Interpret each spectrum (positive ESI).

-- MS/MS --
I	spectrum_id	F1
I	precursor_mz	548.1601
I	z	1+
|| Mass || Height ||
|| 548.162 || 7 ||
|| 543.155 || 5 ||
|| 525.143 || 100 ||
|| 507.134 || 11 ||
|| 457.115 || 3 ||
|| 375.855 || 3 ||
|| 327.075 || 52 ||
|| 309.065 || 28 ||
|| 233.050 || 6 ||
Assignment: No annotation. RT 214 s.

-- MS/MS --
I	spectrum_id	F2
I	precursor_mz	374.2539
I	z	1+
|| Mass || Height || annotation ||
|| 374.254 || 86 || precursor ||
|| 356.242 || 17 ||  ||
|| 328.249 || 6 || C18H34NO4+ (loss of CH2O2) ||
|| 226.122 || 31 ||  ||
|| 194.066 || 8 || C6H12NO6+ ||
|| 176.056 || 84 || C6H10NO5+ ||
|| 158.046 || 5 || C6H8NO4+ ||
|| 148.061 || 12 || C5H10NO4+ ||
|| 140.033 || 7 ||  ||
|| 134.045 || 10 || C4H8NO4+ ||
|| 130.050 || 14 || C5H8NO3+ ||
|| 128.034 || 17 || C5H6NO3+ ||
|| 112.039 || 8 || C5H6NO2+ ||
|| 104.034 || 100 || C3H6NO3+ ||
|| 100.039 || 6 || C4H6NO2+ ||
|| 96.044 || 13 || C5H6NO+ ||
|| 95.086 || 7 || C7H11+ ||
|| 84.045 || 9 || C4H6NO+ ||
Assignment: Ion formula C19H36NO6+; adduct and structure open. Likely class: Carboxylic acids and derivatives. RT 238 s.

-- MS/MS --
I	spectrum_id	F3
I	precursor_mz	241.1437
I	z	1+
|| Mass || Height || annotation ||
|| 241.144 || 78 || precursor ||
|| 223.133 || 21 || C13H19O3+ (loss of H2O) ||
|| 205.122 || 13 || C13H17O2+ (loss of 2 H2O) ||
|| 199.997 || 8 ||  ||
|| 195.138 || 8 || C12H19O2+ (loss of CH2O2) ||
|| 185.081 || 10 || C9H13O4+ (loss of C4H8) ||
|| 179.143 || 5 || C12H19O+ (loss of CH2O3) ||
|| 177.128 || 6 || C12H17O+ (loss of CH2O2 + H2O) ||
|| 167.070 || 19 || C9H11O3+ (loss of C4H10O) ||
|| 155.071 || 8 || C8H11O3+ (loss of C5H10O) ||
|| 149.133 || 5 || C11H17+ (loss of C2H4O4) ||
|| 139.075 || 13 || C8H11O2+ ||
|| 123.080 || 9 || C8H11O+ ||
|| 111.080 || 5 || C7H11O+ ||
|| 111.008 || 5 || C5H3O3+ ||
|| 95.085 || 6 || C7H11+ ||
|| 85.065 || 23 || C5H9O+ ||
|| 83.049 || 100 || C5H7O+ ||
Assignment: Ion C13H21O4+, likely [M+H]+ of C13H20O4; structure open. RT 223 s.

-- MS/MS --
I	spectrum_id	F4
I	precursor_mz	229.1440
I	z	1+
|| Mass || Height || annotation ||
|| 211.133 || 100 || C12H19O3+ (loss of H2O) ||
|| 193.123 || 37 || C12H17O2+ (loss of 2 H2O) ||
|| 183.138 || 89 || C11H19O2+ (loss of CH2O2) ||
|| 175.112 || 21 || C12H15O+ (loss of 3 H2O) ||
|| 165.128 || 36 || C11H17O+ (loss of CH2O2 + H2O) ||
|| 155.070 || 6 || C8H11O3+ (loss of C4H10O) ||
|| 151.112 || 12 || C10H15O+ (loss of C2H6O3) ||
|| 147.117 || 23 || C11H15+ (loss of CH6O4) ||
|| 139.076 || 7 || C8H11O2+ (loss of C4H10O2) ||
|| 123.117 || 21 || C9H15+ ||
|| 121.101 || 18 || C9H13+ ||
|| 111.044 || 10 || C6H7O2+ ||
|| 109.065 || 22 || C7H9O+ ||
|| 107.086 || 12 || C8H11+ ||
|| 95.086 || 6 || C7H11+ ||
|| 93.070 || 6 || C7H9+ ||
|| 85.065 || 24 || C5H9O+ ||
|| 81.070 || 10 || C6H9+ ||
Assignment: Ion C12H21O4+, likely [M+H]+ of C12H20O4; structure open. RT 198 s.

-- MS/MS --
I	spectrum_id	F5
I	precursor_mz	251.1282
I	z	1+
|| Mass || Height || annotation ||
|| 251.128 || 10 || precursor ||
|| 233.117 || 3 ||  ||
|| 209.118 || 5 || C12H17O3+ (loss of C2H2O) ||
|| 205.122 || 3 ||  ||
|| 197.081 || 75 || C10H13O4+ (loss of C4H6) ||
|| 193.050 || 3 ||  ||
|| 191.107 || 4 ||  ||
|| 179.070 || 100 || C10H11O3+ (loss of C4H8O) ||
|| 161.060 || 5 || C10H9O2+ (loss of C4H10O2) ||
|| 153.091 || 11 || C9H13O2+ (loss of C5H6O2) ||
|| 151.075 || 3 ||  ||
|| 151.039 || 61 || C8H7O3+ ||
|| 137.060 || 3 ||  ||
|| 133.065 || 4 ||  ||
|| 125.060 || 3 ||  ||
|| 99.044 || 13 || C5H7O2+ ||
Assignment: Ion C14H19O4+, likely [M+H]+ of C14H18O4; structure open. RT 196 s.

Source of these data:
Species: Bacillus subtilis
Instrument: Q Exactive
Project: Bacillus-Fungus interaction IV
Repository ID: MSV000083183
